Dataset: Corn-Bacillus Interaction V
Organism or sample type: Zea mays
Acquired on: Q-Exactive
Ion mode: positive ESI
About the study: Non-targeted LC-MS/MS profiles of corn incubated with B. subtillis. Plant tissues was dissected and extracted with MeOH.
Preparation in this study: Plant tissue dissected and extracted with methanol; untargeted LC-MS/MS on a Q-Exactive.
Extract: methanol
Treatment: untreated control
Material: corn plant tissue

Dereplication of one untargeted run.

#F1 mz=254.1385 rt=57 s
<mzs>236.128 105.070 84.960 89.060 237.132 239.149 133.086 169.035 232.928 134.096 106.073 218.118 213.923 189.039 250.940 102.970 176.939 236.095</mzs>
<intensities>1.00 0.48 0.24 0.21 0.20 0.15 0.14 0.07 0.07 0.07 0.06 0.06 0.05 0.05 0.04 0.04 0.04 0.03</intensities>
<label>"C13H18NO3+ (loss of H2O)" "C8H9+" "" "C4H9O2+" "" "" "C6H13O3+" "" "" "C9H12N+" "" "C13H16NO2+ (loss of 2 H2O)" "" "" "" "" "" ""</label>
ID: C13H20NO4+; most likely C13H19NO4 as [M+H]+. No structure assigned. Class: Benzene and substituted derivatives.

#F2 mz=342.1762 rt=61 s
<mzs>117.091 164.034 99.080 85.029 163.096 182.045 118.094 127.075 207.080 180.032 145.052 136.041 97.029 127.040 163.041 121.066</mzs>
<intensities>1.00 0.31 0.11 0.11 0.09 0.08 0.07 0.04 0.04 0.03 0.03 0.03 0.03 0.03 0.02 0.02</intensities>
<label>"C6H13O2+" "C8H6NO3+" "C6H11O+" "C4H5O2+" "C7H15O4+" "C8H8NO4+" "" "C7H11O2+" "" "" "" "" "" "" "" ""</label>
ID: Composition C13H28NO9+; not identified further. Class: Fatty Acyls.

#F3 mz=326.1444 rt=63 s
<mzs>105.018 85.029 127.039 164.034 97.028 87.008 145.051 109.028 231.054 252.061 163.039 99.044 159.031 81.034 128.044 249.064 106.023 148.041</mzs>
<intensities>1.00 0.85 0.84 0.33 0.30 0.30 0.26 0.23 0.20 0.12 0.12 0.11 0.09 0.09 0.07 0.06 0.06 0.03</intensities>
<label>"C3H5O4+" "C4H5O2+" "C6H7O3+" "C8H6NO3+" "C5H5O2+" "C3H3O3+" "" "C6H5O2+" "" "" "C9H7O3+" "C5H7O2+" "" "C5H5O+" "" "" "" ""</label>
ID: Composition C12H24NO9+; not identified further.

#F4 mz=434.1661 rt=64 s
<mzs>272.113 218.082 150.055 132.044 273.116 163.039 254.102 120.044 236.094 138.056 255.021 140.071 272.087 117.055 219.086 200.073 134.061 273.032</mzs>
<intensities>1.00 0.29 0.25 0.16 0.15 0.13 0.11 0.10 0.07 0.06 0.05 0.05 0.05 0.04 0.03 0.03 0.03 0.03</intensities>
<label>"C12H18NO6+" "C12H12NO3+" "C8H8NO2+" "C8H6NO+" "" "C9H7O3+" "C12H16NO5+" "C7H6NO+" "" "" "" "C7H10NO2+" "" "C5H9O3+" "" "" "" ""</label>
ID: C18H28NO11+; most likely C18H27NO11 as [M+H]+. No structure assigned.
Structure candidates for C18H27NO11 [M+H]+, most likely first: O=C(O)c1ccccc1NCC(O)C(OC1OC(CO)C(O)C(O)C1O)C(O)CO (in silico), p=0.11; O=C(O)c1ccccc1NCC(O)C(O)C(O)COC1OC(CO)C(O)C(O)C1O (in silico), p=0.06; O=C(O)c1ccccc1NCC(O)C(O)C(CO)OC1OC(CO)C(O)C(O)C1O (in silico), p=0.03; something else, p=0.80

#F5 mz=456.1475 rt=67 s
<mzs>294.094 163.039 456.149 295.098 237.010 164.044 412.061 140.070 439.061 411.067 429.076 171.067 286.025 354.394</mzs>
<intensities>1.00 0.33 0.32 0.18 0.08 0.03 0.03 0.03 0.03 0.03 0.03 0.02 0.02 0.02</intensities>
<label>"C12H17NNaO6+" "C9H7O3+" "C18H27NNaO11+ (precursor)" "" "" "" "" "" "" "" "" "" "" ""</label>
ID: C18H27NNaO11+; most likely C18H27NO11 as [M+Na]+. No structure assigned. Another ion of the same compound would help confirm this.

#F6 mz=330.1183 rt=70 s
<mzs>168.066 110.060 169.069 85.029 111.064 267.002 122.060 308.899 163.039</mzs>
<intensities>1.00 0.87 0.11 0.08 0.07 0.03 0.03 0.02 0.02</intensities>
<label>"C8H10NO3+" "C6H8NO+" "" "C4H5O2+" "" "" "" "" ""</label>
ID: C14H20NO8+; most likely C14H19NO8 as [M+H]+. No structure assigned. Class: Organooxygen compounds.
Structure candidates for C14H19NO8 [M+H]+, most likely first: O=C(CO)Nc1ccccc1OC1OC(CO)C(O)C(O)C1O (in silico), p=0.17; O=C(CO)Nc1ccc(OC2OC(CO)C(O)C(O)C2O)cc1 (in silico), p=0.03; something else, p=0.80

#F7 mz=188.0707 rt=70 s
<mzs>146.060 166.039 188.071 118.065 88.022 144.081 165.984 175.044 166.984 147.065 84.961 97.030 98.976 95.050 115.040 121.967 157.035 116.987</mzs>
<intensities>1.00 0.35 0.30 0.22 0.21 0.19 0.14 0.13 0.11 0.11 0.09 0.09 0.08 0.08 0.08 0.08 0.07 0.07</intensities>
<label>"C9H8NO+ (loss of C2H2O)" "" "C11H10NO2+ (precursor)" "C8H8N+ (loss of C3H2O2)" "" "C10H10N+ (loss of CO2)" "" "" "" "" "" "" "" "C6H7O+ (loss of C5H3NO)" "" "" "" ""</label>
ID: Composition C11H10NO2+; not identified further.

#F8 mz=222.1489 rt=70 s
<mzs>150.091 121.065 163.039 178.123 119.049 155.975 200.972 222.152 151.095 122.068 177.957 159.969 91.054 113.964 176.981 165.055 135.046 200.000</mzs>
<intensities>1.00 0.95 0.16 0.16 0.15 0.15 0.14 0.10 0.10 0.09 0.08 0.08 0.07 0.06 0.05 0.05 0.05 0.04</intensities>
<label>"C9H12NO+ (loss of C4H8O)" "C8H9O+" "" "C11H16NO+ (loss of C2H4O)" "C8H7O+" "" "" "" "" "" "" "" "C7H7+" "" "" "" "" ""</label>
ID: Composition C13H20NO2+; not identified further.

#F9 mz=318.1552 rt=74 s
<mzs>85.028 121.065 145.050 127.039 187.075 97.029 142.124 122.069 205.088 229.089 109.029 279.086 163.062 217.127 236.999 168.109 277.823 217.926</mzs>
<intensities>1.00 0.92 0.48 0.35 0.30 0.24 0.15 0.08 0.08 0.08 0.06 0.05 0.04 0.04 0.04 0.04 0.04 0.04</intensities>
<label>"C4H5O2+" "C8H9O+" "C6H9O4+" "C6H7O3+" "C12H11O2+" "C5H5O2+" "" "" "" "" "C6H5O2+" "" "" "" "" "" "" ""</label>
ID: Composition C14H24NO7+; not identified further. Class: Organooxygen compounds.

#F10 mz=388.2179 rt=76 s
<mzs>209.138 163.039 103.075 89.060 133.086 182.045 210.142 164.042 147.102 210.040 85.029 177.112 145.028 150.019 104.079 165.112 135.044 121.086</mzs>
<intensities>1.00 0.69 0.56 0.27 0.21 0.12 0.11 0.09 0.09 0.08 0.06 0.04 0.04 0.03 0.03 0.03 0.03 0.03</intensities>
<label>"C9H21O5+" "C9H7O3+" "C5H11O2+" "C4H9O2+" "C6H13O3+" "C8H8NO4+" "" "" "C7H15O3+" "" "C4H5O2+" "C8H17O4+" "C9H5O2+" "" "" "" "" ""</label>
ID: C15H34NO10+; most likely C15H30O10 as [M+NH4]+. No structure assigned. Class: Organooxygen compounds.
Structure candidates for C15H30O10 [M+NH4]+, most likely first: COCCOCCOCCOCCOC1OC(CO)C(O)C(O)C1O (in silico), p=0.22; something else, p=0.78

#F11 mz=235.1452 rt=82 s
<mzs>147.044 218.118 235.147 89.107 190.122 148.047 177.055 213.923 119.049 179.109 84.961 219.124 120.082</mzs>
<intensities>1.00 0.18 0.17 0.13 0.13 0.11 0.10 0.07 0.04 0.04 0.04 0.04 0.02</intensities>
<label>"C9H7O2+ (loss of C4H12N2)" "C13H16NO2+ (loss of NH3)" "" "C4H13N2+" "" "" "" "" "C8H7O+" "" "" "" ""</label>
ID: Formula C13H18N2O2, ion [M+H]+. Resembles Coumaroyl putrescin (NCCCCNC(=O)C=Cc1ccc(O)cc1) but not peak for peak; possibly an isomer.

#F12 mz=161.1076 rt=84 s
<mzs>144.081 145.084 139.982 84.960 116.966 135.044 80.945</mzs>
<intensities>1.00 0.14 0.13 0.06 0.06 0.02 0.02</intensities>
<label>"C10H10N+ (loss of NH3)" "" "" "" "" "" ""</label>
ID: C10H13N2+; most likely C10H12N2 as [M+H]+. No structure assigned. Class: Indoles and derivatives.
Structure candidates for C10H12N2 [M+H]+, most likely first: Tryptamine, NCCc1c[nH]c2ccccc12, p=0.38; 1-(1H-indol-3-yl)ethanamine, CC(N)c1c[nH]c2ccccc12, p=0.03; something else, p=0.59

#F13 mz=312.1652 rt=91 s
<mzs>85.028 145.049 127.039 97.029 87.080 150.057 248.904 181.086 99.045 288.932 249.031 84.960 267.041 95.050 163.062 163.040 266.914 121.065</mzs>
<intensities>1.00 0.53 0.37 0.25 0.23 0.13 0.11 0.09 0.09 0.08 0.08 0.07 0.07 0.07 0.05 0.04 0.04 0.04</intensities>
<label>"C4H5O2+" "C6H9O4+" "C6H7O3+" "C5H5O2+" "C5H11O+" "" "" "C10H13O3+" "C5H7O2+" "" "" "" "" "C6H7O+" "" "" "" ""</label>
ID: C12H26NO8+; most likely C12H22O8 as [M+NH4]+. No structure assigned.

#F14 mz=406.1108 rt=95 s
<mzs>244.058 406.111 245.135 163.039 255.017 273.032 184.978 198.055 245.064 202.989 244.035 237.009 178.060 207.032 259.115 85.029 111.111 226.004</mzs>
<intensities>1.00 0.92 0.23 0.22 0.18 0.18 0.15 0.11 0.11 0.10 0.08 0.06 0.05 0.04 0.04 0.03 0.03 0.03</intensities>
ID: No annotation.

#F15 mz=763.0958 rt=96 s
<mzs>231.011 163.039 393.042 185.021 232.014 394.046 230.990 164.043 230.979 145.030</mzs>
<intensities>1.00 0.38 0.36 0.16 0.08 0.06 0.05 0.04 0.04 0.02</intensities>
<label>"C6H8NaO8+" "C9H7O3+" "C15H14NaO11+" "C9H6NaO3+" "" "" "" "" "" ""</label>
ID: Composition C30H28NaO22+; not identified further.
Structure candidates for C15H14O11 [2M+Na]+, most likely first: 2-O-Caffeoylhydroxycitric acid, O=C(O)CC(O)(C(=O)O)C(OC(=O)C=Cc1ccc(O)c(O)c1)C(=O)O, p=0.30; something else, p=0.70

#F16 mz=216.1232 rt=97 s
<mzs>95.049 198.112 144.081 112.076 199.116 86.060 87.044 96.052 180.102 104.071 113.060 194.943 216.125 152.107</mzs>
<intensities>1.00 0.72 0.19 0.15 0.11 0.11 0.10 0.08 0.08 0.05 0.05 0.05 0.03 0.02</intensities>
<label>"C6H7O+" "C10H16NO3+ (loss of H2O)" "C10H10N+ (loss of H8O4)" "C6H10NO+" "" "C4H8NO+" "C4H7O2+" "" "C10H14NO2+ (loss of 2 H2O)" "C4H10NO2+" "C6H9O2+" "" "C10H18NO4+ (precursor)" ""</label>
ID: C10H18NO4+; most likely C10H17NO4 as [M+H]+. No structure assigned. Class: Carboxylic acids and derivatives.
Structure candidates for C10H17NO4 [M+H]+, most likely first: CC=CC(O)CC(=O)NCCCC(=O)O (in silico), p=0.18; Fuscoatramide, CC(=CC(=O)NCCCC(=O)O)CCO, p=0.03; something else, p=0.79

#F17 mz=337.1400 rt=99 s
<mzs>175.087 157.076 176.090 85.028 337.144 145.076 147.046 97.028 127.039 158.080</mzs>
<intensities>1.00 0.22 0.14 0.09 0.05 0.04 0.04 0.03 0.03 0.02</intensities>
<label>"C10H11N2O+" "C10H9N2+" "" "C4H5O2+" "" "C9H9N2+" "" "" "" ""</label>
ID: C16H21N2O6+; most likely C16H20N2O6 as [M+H]+. No structure assigned.

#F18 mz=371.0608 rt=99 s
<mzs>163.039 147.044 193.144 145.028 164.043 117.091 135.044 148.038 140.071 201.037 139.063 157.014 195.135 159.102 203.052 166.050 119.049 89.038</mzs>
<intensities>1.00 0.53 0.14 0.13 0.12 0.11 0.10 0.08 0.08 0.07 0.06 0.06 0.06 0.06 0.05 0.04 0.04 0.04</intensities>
<label>"C9H7O3+" "C9H7O2+" "" "C9H5O2+" "" "" "C8H7O2+" "" "" "" "" "C6H5O5+" "" "" "" "" "" ""</label>
ID: C15H15O11+; most likely C15H14O11 as [M+H]+. No structure assigned.
Structure candidates for C15H14O11 [M+H]+, most likely first: 2-O-Caffeoylhydroxycitric acid, O=C(O)CC(O)(C(=O)O)C(OC(=O)C=Cc1ccc(O)c(O)c1)C(=O)O, p=0.27; something else, p=0.73

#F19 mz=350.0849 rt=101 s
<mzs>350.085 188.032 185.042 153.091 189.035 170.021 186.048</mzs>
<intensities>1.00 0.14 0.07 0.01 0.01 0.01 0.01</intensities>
<label>"C14H17NNaO8+ (precursor)" "C8H7NNaO3+" "C6H10NaO5+" "C9H13O2+" "" "C8H5NNaO2+" ""</label>
ID: C14H17NNaO8+; most likely C14H17NO8 as [M+Na]+. No structure assigned.
Structure candidates for C14H17NO8 [M+Na]+, most likely first: HBOA + O-Hex, O=C1Nc2ccccc2OC1OC1OC(CO)C(O)C(O)C1O, p=0.34; O=C1Oc2ccccc2NC1OC1OC(CO)C(O)C(O)C1O, p=0.05; something else, p=0.61

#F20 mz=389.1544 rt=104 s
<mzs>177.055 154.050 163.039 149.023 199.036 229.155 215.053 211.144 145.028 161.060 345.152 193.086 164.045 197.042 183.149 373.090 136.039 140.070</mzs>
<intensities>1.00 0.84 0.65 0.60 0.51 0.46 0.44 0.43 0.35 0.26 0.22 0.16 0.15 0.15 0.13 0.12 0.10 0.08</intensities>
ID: Not annotated.

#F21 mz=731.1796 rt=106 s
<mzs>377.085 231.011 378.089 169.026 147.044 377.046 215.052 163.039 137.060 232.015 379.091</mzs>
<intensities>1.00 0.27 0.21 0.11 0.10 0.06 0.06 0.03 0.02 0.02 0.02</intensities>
<label>"" "C6H8NaO8+" "" "C9H6NaO2+" "C9H7O2+" "" "C7H12NaO6+" "" "" "" ""</label>
ID: Composition C32H36NaO18+; not identified further.

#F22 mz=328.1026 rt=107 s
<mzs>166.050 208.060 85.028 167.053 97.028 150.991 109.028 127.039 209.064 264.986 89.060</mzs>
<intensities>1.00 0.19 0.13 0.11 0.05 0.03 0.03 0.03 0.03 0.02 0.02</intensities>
<label>"C8H8NO3+" "C10H10NO4+" "C4H5O2+" "" "C5H5O2+" "" "" "" "" "" ""</label>
ID: C14H18NO8+; most likely C14H17NO8 as [M+H]+. No structure assigned.
Structure candidates for C14H17NO8 [M+H]+, most likely first: COc1ccc2c(c1)oc(=O)n2C1OC(CO)C(O)C(O)C1O, p=0.28; COc1ccc(N2C(=O)OC3C(O)C(O)C(CO)OC32)c(O)c1, p=0.17; something else, p=0.55

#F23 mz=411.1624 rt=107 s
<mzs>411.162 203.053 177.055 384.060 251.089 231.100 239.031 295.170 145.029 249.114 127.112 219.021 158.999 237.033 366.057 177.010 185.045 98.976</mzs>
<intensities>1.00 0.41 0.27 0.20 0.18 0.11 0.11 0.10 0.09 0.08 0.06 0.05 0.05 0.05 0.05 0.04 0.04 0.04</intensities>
<label>"C18H28NaO9+ (precursor)" "C6H12NaO6+" "C10H9O3+" "" "C11H16NaO5+" "C12H16NaO3+" "" "" "C9H5O2+" "" "C8H15O+" "" "" "" "" "" "C8H9O5+" ""</label>
ID: C18H28NaO9+; most likely C18H28O9 as [M+Na]+. No structure assigned.
Structure candidates for C18H28O9 [M+Na]+, most likely first: CC=CC(CC1C(=O)CCC1CC(=O)O)OC1OC(CO)C(O)C(O)C1O, p=0.08; beta-Glucopyranosyl-11-hydroxyjasmonic acid, CC(C=CCC1C(=O)CCC1CC(=O)O)OC1OC(CO)C(O)C(O)C1O, p=0.04; something else, p=0.88

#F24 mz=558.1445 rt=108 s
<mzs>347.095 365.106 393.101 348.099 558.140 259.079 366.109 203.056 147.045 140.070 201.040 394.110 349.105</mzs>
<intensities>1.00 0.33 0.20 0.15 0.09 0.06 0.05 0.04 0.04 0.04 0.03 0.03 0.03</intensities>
<label>"C12H20NaO10+" "" "" "" "C21H29NNaO15+ (precursor)" "C9H16NaO7+" "" "C8H11O6+" "" "" "" "" ""</label>
ID: C21H29NNaO15+; most likely C21H29NO15 as [M+Na]+. No structure assigned.
Structure candidates for C21H29NO15 [M+Na]+, most likely first: COc1ccc2c(c1)OC(OC1OC(COC3OC(CO)C(O)C(O)C3O)C(O)C(O)C1O)C(=O)N2O (in silico), p=0.07; COc1ccc2c(c1)OC(OC1OC(CO)C(OC3OC(CO)C(O)C(O)C3O)C(O)C1O)C(=O)N2O (in silico), p=0.05; something else, p=0.88

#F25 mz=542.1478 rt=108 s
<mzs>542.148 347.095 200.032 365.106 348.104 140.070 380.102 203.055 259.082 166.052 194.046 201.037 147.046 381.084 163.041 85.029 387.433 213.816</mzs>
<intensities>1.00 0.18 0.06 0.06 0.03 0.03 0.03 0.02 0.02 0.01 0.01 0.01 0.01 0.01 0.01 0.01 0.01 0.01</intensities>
<label>"C21H29NNaO14+ (precursor)" "C12H20NaO10+" "C9H7NNaO3+" "" "C15H19NNaO7+" "C7H10NO2+" "C10H22NO14+" "C8H11O6+" "C11H15O7+" "" "" "" "" "" "" "" "" ""</label>
ID: C21H29NNaO14+; most likely C21H29NO14 as [M+Na]+. No structure assigned.
Structure candidates for C21H29NO14 [M+Na]+, most likely first: COc1ccc2c(c1)OC(OC1OC(COC3OC(CO)C(O)C(O)C3O)C(O)C(O)C1O)C(=O)N2 (in silico), p=0.15; O=C1C(COC2OC(COC3OC(CO)C(O)C(O)C3O)C(O)C(O)C2O)Oc2ccccc2N1O (in silico), p=0.03; something else, p=0.82

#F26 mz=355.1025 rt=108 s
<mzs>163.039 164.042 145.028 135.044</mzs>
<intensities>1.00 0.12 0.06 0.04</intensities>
<label>"C9H7O3+" "" "C9H5O2+" "C8H7O2+"</label>
ID: Neutral formula C16H18O9 ([M+H]+); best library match Chlorogenic Acid, SMILES c1cc(C=CC(=O)OC2CC(O)(C(=O)O)CC(O)C2O)cc(O)c1O. Could also be Cryptochlorogenic acid (O=C(C=Cc1ccc(O)c(O)c1)OC1C(O)CC(O)(C(=O)O)CC1O). Class: Organic oxygen compounds / Organooxygen compounds.

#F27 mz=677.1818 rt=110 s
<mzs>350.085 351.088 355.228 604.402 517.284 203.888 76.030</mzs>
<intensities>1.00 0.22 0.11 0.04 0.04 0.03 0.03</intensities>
<label>"" "" "C23H31O3+" "" "" "" ""</label>
ID: C28H34N2NaO16+; most likely C14H17NO8 as [2M+Na]+. No structure assigned. Another ion of the same compound would help confirm this.

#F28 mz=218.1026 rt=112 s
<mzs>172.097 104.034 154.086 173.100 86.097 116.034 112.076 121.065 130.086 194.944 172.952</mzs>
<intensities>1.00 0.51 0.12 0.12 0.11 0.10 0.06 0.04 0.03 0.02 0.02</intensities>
<label>"C8H14NO3+ (loss of CH2O2)" "C3H6NO3+" "C8H12NO2+ (loss of CH2O2 + H2O)" "" "C5H12N+" "C4H6NO3+" "C6H10NO+" "" "" "" ""</label>
ID: C9H16NO5+; most likely C9H15NO5 as [M+H]+. No structure assigned. Class: Carboxylic acids and derivatives.

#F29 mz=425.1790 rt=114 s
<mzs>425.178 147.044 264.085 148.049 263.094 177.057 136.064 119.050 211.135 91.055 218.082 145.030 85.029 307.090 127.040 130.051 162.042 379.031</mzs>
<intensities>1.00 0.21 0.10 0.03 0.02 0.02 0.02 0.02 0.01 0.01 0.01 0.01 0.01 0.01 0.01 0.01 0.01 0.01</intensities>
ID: Not annotated.
